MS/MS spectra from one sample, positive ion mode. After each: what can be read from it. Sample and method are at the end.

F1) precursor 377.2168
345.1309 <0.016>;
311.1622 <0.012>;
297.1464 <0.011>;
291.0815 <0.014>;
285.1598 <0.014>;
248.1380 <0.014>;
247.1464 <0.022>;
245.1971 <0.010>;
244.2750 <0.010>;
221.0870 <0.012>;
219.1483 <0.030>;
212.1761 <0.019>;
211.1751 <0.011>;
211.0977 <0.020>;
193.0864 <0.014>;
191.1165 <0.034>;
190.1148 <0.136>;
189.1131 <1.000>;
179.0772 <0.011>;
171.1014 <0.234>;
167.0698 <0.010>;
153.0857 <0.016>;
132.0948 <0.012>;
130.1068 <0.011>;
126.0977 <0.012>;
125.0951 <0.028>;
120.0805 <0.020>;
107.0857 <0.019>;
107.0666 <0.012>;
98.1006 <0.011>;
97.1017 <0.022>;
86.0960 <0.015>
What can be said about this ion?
Assigned ions: 189.1131 C9H17O4+, 171.1014 C9H15O3+. The ion is C18H33O8+. Likely class: Fatty Acyls. Retention time: 3.1 min.

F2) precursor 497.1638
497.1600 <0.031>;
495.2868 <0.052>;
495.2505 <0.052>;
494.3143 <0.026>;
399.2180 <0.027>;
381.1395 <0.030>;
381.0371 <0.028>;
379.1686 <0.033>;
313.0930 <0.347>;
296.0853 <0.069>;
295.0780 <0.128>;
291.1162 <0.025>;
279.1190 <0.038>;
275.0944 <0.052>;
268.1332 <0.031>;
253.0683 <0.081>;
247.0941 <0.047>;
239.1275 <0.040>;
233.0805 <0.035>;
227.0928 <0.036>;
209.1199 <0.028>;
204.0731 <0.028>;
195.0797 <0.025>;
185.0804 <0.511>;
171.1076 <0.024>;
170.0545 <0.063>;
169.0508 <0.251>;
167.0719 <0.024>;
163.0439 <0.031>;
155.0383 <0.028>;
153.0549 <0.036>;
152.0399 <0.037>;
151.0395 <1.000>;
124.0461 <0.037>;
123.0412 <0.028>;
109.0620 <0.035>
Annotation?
Fragments: 313.0930 C14H17O8+, 253.0683 C12H13O6+, 247.0941 C14H15O4+, 239.1275 C13H19O4+, 185.0804 C9H13O4+, 151.0395 C8H7O3+. C23H29O12+; most likely C23H28O12 as [M+H]+. No structure assigned. Retention time: 3.3 min.
Possible structures for C23H28O12 [M+H]+ (probability): COc1cc(C(=O)OCC2OC(Oc3cc(OC)c(OC)c(OC)c3)C(O)C(O)C2O)ccc1O, p=0.44; other, p=0.56

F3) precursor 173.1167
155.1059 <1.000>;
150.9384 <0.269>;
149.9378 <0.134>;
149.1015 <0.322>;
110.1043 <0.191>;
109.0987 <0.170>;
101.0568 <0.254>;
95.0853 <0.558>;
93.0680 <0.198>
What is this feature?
Fragment formulas: 155.1059 C9H15O2+, 95.0853 C7H11+. C9H17O3+; most likely C9H16O3 as [M+H]+. No structure assigned. Retention time: 3.8 min.

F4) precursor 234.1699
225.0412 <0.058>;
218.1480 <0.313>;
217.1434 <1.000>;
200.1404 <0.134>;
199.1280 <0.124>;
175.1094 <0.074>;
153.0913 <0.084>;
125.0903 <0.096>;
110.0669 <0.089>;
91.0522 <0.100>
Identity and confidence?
Assigned ions: 217.1434 C11H21O4+, 153.0913 C9H13O2+. C11H24NO4+; most likely C11H20O4 as [M+NH4]+. No structure assigned. Retention time: 4.3 min.

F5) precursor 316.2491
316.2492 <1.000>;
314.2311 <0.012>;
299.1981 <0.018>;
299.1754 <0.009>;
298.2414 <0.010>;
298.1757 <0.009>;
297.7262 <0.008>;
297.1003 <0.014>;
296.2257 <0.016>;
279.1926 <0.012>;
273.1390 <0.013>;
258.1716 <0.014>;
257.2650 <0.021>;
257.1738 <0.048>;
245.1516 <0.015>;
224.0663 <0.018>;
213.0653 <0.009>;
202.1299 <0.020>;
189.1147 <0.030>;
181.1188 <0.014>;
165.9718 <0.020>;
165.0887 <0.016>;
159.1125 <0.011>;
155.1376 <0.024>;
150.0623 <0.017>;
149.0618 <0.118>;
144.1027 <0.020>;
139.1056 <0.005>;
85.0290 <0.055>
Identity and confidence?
Fragment formulas: 257.1738 C14H25O4+, 85.0290 C4H5O2+. Lipid: CAR 10:0 (C17H33NO4, [M+H]+). Branching and the place of the chain on the backbone are not determined. Retention time: 4.4 min.

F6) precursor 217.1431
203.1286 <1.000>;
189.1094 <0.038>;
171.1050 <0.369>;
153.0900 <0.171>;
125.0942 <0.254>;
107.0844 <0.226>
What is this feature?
Fragments: 203.1286 C10H19O4+, 153.0900 C9H13O2+, 107.0844 C8H11+. C11H21O4+; most likely C11H20O4 as [M+H]+. No structure assigned. Retention time: 4.9 min.
Possible structures for C11H20O4 [M+H]+ (probability): Dimethyl azelate, COC(=O)CCCCCCCC(=O)OC, p=0.41; Undecanedioic acid, O=C(O)CCCCCCCCCC(=O)O, p=0.06; 10-Methoxy-10-oxodecanoic acid, COC(=O)CCCCCCCCC(=O)O, p=0.04; other, p=0.49

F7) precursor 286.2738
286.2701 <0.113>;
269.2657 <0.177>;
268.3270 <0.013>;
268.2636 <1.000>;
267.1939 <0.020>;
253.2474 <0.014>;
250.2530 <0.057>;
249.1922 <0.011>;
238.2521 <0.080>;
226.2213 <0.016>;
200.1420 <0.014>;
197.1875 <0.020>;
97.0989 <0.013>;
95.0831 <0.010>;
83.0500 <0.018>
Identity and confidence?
Fragment formulas: 268.2636 C17H34NO+, 250.2530 C17H32N+, 238.2521 C16H32N+. The ion is C17H36NO2+. Retention time: 5.3 min.

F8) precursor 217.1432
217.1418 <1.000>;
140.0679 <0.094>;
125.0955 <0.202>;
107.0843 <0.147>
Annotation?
Peaks explained: 125.0955 C8H13O+, 107.0843 C8H11+. The ion is C11H21O4+. May be an in-source fragment. Retention time: 5.3 min.

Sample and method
Species: Homo sapiens
Instrument: maXis
Preparation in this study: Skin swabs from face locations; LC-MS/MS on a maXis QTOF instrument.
Run details: treatment: Colgate facial cleanser; time: day 14, 24 hours after use; material: facial skin swab
Dataset: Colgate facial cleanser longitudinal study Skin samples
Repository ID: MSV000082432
